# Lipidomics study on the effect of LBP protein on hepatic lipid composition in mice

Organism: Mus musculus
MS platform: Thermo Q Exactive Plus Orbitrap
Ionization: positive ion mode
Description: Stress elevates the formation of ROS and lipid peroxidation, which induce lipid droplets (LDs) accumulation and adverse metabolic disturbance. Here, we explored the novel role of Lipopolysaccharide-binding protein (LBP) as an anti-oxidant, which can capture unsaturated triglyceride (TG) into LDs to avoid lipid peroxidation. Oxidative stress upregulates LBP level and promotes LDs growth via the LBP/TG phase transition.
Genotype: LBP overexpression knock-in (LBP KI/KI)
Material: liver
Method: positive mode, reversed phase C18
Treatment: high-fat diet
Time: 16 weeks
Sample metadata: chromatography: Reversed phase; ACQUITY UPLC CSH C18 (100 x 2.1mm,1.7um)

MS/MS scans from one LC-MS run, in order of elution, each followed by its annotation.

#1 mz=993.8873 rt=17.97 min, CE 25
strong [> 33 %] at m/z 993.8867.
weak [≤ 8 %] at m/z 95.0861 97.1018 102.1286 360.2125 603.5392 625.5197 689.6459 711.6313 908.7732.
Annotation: Tentative composition C63H118NaO6+.
Annotated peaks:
- 95.0861: C7H11+
- 97.1018: C7H13+
- 625.5197: C39H70NaO4+
- 689.6459: C43H86NaO4+
- 711.6313: C45H84NaO4+
- 993.8867: C63H118NaO6+ (precursor)

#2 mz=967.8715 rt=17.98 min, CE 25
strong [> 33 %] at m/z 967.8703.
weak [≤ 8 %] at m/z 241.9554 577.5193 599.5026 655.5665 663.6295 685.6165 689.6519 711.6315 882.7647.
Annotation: Tentative composition C61H116NaO6+.
Annotated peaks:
- 577.5193: C35H70NaO4+
- 655.5665: C41H76NaO4+
- 663.6295: C41H84NaO4+
- 689.6519: C45H85O4+
- 711.6315: C45H84NaO4+
- 967.8703: C61H116NaO6+ (precursor)

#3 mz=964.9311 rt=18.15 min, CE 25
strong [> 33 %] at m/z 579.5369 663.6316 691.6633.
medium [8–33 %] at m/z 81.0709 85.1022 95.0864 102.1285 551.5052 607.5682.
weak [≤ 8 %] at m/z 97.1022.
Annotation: The ion is C61H122NO6+. Likely class: Glycerolipids.
Annotated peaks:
- 81.0709: C6H9+
- 85.1022: C6H13+
- 95.0864: C7H11+
- 97.1022: C7H13+
- 663.6316: C43H83O4+
- 691.6633: C45H87O4+

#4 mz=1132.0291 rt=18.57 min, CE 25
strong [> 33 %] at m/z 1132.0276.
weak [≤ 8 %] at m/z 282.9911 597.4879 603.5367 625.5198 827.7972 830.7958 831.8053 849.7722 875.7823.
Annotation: Tentative composition C73H136NaO6+.
Annotated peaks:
- 625.5198: C39H70NaO4+
- 831.8053: C58H103O2+
- 849.7722: C55H102NaO4+
- 1132.0276: C73H136NaO6+ (precursor)

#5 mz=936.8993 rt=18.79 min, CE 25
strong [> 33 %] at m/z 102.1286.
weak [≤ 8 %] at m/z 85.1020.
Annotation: The ion is C59H118NO6+. Likely class: Glycerolipids.
Annotated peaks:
- 85.1020: C6H13+

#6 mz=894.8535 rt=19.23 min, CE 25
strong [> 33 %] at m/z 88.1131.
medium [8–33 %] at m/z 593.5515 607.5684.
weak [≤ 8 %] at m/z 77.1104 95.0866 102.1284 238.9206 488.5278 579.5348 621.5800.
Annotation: The ion is C56H112NO6+. Likely class: Glycerolipids.
Annotated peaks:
- 607.5684: C39H75O4+

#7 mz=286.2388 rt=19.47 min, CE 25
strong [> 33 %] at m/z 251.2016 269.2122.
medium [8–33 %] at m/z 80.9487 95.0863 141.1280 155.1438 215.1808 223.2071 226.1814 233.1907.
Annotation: Ion C16H32NO3+, likely [M+NH4]+ of C16H28O3; structure open.
Annotated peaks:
- 95.0863: C7H11+
- 141.1280: C9H17O+
- 155.1438: C10H19O+
- 215.1808: C16H23+
- 223.2071: C15H27O+
- 226.1814: C13H24NO2+
- 251.2016: C16H27O2+
- 269.2122: C16H29O3+

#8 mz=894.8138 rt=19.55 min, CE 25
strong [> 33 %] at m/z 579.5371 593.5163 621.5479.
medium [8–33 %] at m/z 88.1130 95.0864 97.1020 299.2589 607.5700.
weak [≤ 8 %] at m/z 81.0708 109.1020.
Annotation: The ion is C55H108NO7+. Likely class: Glycerolipids.
Annotated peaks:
- 81.0708: C6H9+
- 95.0864: C7H11+
- 97.1020: C7H13+
- 109.1020: C8H13+
- 579.5371: C37H71O4+
- 593.5163: C37H69O5+
- 607.5700: C39H75O4+
- 621.5479: C39H73O5+

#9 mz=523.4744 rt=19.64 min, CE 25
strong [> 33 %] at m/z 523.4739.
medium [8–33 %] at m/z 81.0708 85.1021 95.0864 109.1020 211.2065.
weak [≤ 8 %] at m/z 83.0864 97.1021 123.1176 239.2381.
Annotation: Tentative composition C33H63O4+.
Annotated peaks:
- 81.0708: C6H9+
- 83.0864: C6H11+
- 85.1021: C6H13+
- 95.0864: C7H11+
- 97.1021: C7H13+
- 109.1020: C8H13+
- 123.1176: C9H15+
- 211.2065: C14H27O+
- 239.2381: C16H31O+
- 523.4739: C33H63O4+ (precursor)

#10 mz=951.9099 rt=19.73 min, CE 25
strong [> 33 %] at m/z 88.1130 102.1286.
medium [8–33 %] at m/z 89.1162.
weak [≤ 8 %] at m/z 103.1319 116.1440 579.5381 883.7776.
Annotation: The ion is C59H119N2O6+. Another ion of the same compound would help confirm this.
Annotated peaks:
- 88.1130: C5H14N+
- 102.1286: C6H16N+
- 116.1440: C7H18N+

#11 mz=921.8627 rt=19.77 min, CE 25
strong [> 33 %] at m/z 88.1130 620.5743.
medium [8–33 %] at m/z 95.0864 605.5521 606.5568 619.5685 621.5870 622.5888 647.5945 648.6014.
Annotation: The ion is C57H113N2O6+. Another ion of the same compound would help confirm this.
Annotated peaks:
- 88.1130: C5H14N+
- 95.0864: C7H11+
- 605.5521: C34H73N2O6+
- 621.5870: C40H77O4+

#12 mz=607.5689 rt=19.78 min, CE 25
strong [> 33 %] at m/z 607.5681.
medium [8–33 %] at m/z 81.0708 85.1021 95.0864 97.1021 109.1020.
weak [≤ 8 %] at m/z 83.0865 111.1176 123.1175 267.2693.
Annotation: The ion is C39H75O4+. Likely class: Glycerolipids.
Annotated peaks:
- 81.0708: C6H9+
- 83.0865: C6H11+
- 85.1021: C6H13+
- 95.0864: C7H11+
- 97.1021: C7H13+
- 109.1020: C8H13+
- 111.1176: C8H15+
- 123.1175: C9H15+
- 607.5681: C39H75O4+ (precursor)

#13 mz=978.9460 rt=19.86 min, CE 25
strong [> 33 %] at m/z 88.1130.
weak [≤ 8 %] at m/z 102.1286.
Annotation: The ion is C62H124NO6+. Likely class: Glycerolipids.

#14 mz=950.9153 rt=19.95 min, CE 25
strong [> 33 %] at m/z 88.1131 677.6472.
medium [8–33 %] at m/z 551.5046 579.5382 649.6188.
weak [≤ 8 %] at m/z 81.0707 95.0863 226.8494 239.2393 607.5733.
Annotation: The ion is C60H120NO6+. Likely class: Glycerolipids.
Annotated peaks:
- 95.0863: C7H11+
- 579.5382: C37H71O4+
- 607.5733: C39H75O4+
- 649.6188: C42H81O4+
- 677.6472: C44H85O4+

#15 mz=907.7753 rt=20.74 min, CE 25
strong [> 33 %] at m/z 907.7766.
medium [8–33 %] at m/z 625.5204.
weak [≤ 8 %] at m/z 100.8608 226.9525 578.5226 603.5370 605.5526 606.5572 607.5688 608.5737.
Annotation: Tentative composition C57H104NaO6+.
Annotated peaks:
- 603.5370: C37H72NaO4+
- 605.5526: C37H74NaO4+
- 625.5204: C39H70NaO4+
- 907.7766: C57H104NaO6+ (precursor)
